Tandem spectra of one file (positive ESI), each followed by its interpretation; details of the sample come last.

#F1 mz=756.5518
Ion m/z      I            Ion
184.0728     100          C5H15NO4P+
185.0730     7
445.3024     4
753.4883     9
754.4758     5
756.5501     29           precursor
Assignment: Level 3: PC 34:3 | C42H78NO8P | [M+H]+. Retention 7.5 min.

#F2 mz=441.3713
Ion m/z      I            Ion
109.1028     26           C8H13+
151.1422     12
163.1519     19
175.1460     18
187.1522     16
191.1861     14
219.1711     12
219.2109     14           C16H27+
231.2105     14           C17H27+
235.1673     26           C15H23O2+
269.2138     16
405.3531     52           C30H45+ (loss of 2 H2O)
406.3571     14
423.3636     100          C30H47O+ (loss of H2O)
424.3250     19
424.3621     19
425.3658     19
441.3687     82           precursor
Assignment: Ion formula C30H49O2+; adduct and structure open. (p = 0.93). Retention 7.6 min.

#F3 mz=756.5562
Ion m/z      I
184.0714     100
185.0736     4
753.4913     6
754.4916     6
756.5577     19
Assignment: Lipid: PC 34:3 (C42H78NO8P, [M+H]+). Retention 7.5 min.

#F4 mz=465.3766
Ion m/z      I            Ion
89.0593      19
117.0910     4            C6H13O2+
127.1456     3
133.0857     49
177.1117     30
178.1167     5
183.2078     10
195.1208     5            C8H19O5+
221.1373     6
227.2343     5
239.1488     6            C10H23O6+
271.2633     14           C17H35O2+
283.1741     79           C12H27O7+
284.1747     8
315.2902     10           C19H39O3+
465.3778     100          precursor
Assignment: Ion C25H53O7+, likely [M+H]+ of C25H52O7; structure open. (p = 0.98). Retention 6.9 min.
Ranked candidates for C25H52O7 [M+H]+: CCCCCCCCCCCCCOCCOCCOCCOCCOCCOCCO, p=34%; CC(C)CCCCCCCCCCOCCOCCOCCOCCOCCOCCO, p=13%; not listed, p=53%

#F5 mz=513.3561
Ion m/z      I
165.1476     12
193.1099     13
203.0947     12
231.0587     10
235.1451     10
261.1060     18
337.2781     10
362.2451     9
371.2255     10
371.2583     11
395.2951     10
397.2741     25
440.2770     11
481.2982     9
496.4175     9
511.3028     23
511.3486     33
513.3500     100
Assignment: No confident match or formula. Retention 7.4 min.

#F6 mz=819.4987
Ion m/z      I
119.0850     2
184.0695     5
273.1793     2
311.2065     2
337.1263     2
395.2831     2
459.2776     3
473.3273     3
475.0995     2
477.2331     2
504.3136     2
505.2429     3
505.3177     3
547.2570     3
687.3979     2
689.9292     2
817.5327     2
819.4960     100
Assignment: Unassigned. Retention 7.5 min.

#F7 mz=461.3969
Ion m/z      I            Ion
95.0858      16           C7H11+
109.1002     11           C8H13+
121.1067     10
125.0971     11           C8H13O+
127.1088     10
135.1178     10           C10H15+
163.1429     9
175.1452     10
183.1390     12           C11H19O2+
273.2616     11
320.2602     11
423.3142     15
425.3708     14
426.3853     8
443.3884     100          C30H51O2+ (loss of H2O)
444.3528     17
444.3871     22
459.3444     9
Assignment: Ion formula C30H53O3+; adduct and structure open. (p = 0.94). Retention 8.5 min.

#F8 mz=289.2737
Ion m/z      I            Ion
85.0997      21           C6H13+
89.0633      12
99.1173      7            C7H15+
107.0699     100          C4H11O3+
127.1453     16
161.1163     7            C8H17O3+
177.1276     5
183.1730     7
183.2119     6            C13H27+
289.2719     5            precursor
Assignment: Ion C17H37O3+, likely [M+H]+ of C17H36O3; structure open. (p = 0.97). Retention 6.9 min.
Ranked candidates for C17H36O3 [M+H]+: 2-(2-tridecoxyethoxy)ethanol, CCCCCCCCCCCCCOCCOCCO, p=39%; 2-[2-(11-methyldodecoxy)ethoxy]ethanol, CC(C)CCCCCCCCCCOCCOCCO, p=4%; not listed, p=57%

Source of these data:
Source: Homo sapiens
MS platform: maXis
Preparation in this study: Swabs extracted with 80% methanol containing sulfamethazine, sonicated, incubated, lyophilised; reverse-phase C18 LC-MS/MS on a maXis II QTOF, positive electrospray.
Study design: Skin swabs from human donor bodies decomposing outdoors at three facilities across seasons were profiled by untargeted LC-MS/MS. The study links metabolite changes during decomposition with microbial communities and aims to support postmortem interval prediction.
Treatment: decomposition of donor body outdoors
Method: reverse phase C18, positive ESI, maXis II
Clinical group: deceased
Material: skin swab
Extract: 80% methanol
Project: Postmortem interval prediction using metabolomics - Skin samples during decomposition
